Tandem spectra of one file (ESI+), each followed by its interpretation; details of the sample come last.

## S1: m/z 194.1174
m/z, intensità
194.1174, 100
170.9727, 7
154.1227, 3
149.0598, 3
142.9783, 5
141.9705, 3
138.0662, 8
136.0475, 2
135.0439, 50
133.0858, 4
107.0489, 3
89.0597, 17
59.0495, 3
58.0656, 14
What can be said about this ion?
Composition C11H16NO2+; not identified further. Eluted at 43 s.
Possible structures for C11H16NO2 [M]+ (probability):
- (4-carboxyphenyl)methyl-trimethylazanium, C[N+](C)(C)Cc1ccc(C(=O)O)cc1 0.15
- C[N+](C)(C)CC(=O)c1ccc(O)cc1 (in silico) 0.07
- other 0.78
Peaks:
- 194.1174: C11H16NO2+ (precursor)
- 149.0598: C9H9O2+ (loss of C2H7N)
- 135.0439: C8H7O2+ (loss of C3H9N)
- 107.0489: C7H7O+ (loss of C4H9NO)
- 59.0495: C3H7O+ (loss of C8H9NO)
- 58.0656: C3H8N+ (loss of C8H8O2)

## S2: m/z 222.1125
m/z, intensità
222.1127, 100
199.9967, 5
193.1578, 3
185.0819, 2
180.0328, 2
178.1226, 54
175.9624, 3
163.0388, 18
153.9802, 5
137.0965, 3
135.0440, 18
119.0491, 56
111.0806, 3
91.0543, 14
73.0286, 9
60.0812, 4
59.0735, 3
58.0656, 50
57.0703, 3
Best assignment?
Composition C12H16NO3+; not identified further. Eluted at 8 s.
Possible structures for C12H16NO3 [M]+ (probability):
- C[N+](C)(C)CC(=O)c1ccc(C(=O)O)cc1 (in silico) 0.09
- C[N+](C)(C)C(C(=O)O)C(=O)c1ccccc1 (in silico) 0.07
- other 0.84
Peaks:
- 222.1127: C12H16NO3+ (precursor)
- 178.1226: C11H16NO+ (loss of CO2)
- 163.0388: C9H7O3+ (loss of C3H9N)
- 137.0965: C9H13O+ (loss of C3H3NO2)
- 135.0440: C8H7O2+ (loss of C4H9NO)
- 119.0491: C8H7O+ (loss of C4H9NO2)
- 111.0806: C7H11O+ (loss of C5H5NO2)
- 91.0543: C7H7+ (loss of C5H9NO3)
- 73.0286: C3H5O2+ (loss of C9H11NO)
- 60.0812: C3H10N+ (loss of C9H6O3)
- 58.0656: C3H8N+ (loss of C9H8O3)
- 57.0703: C4H9+ (loss of C8H7NO3)

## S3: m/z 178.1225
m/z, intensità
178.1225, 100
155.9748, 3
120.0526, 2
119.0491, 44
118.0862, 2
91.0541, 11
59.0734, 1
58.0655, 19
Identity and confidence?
Composition C11H16NO+; not identified further. Likely class: Benzene and substituted derivatives. Eluted at 41 s.
Possible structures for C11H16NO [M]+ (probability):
- (3-formylphenyl)methyl-trimethylazanium, C[N+](C)(C)Cc1cccc(C=O)c1 0.34
- (2-formylphenyl)methyl-trimethylazanium, C[N+](C)(C)Cc1ccccc1C=O 0.27
- trimethyl(phenacyl)azanium, C[N+](C)(C)CC(=O)c1ccccc1 0.16
- (4-formylphenyl)methyl-trimethylazanium, C[N+](C)(C)Cc1ccc(C=O)cc1 0.04
- other 0.19
Peaks:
- 178.1225: C11H16NO+ (precursor)
- 119.0491: C8H7O+ (loss of C3H9N)
- 91.0541: C7H7+ (loss of C4H9NO)
- 58.0655: C3H8N+ (loss of C8H8O)

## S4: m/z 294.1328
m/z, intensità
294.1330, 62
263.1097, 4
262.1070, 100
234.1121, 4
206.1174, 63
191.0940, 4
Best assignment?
Likely formula C15H19NO5 ([M+H]+, ion C15H20NO5+). Eluted at 43 s.
Peaks:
- 294.1330: C15H20NO5+ (precursor)
- 262.1070: C14H16NO4+ (loss of CH4O)
- 234.1121: C13H16NO3+ (loss of C2H4O2)
- 206.1174: C12H16NO2+ (loss of C3H4O3)

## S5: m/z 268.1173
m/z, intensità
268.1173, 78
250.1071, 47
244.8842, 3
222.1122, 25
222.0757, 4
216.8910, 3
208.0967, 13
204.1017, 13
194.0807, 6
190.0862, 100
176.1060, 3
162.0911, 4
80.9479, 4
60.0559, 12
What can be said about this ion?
Likely formula C13H17NO5 ([M+H]+, ion C13H18NO5+). Eluted at 32 s.
Peaks:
- 268.1173: C13H18NO5+ (precursor)
- 250.1071: C13H16NO4+ (loss of H2O)
- 222.1122: C12H16NO3+ (loss of CH2O2)
- 208.0967: C11H14NO3+ (loss of C2H4O2)
- 204.1017: C12H14NO2+ (loss of CH2O2 + H2O)
- 194.0807: C10H12NO3+ (loss of C3H6O2)
- 190.0862: C11H12NO2+ (loss of C2H6O3)
- 162.0911: C10H12NO+ (loss of C3H6O4)

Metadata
MS platform: Q Exactive
Run type: standard
Method: C18 RP UHPLC positive, Q Exactive
Material: standard mix
Project: Neurogerm Core buffer-stored samples.
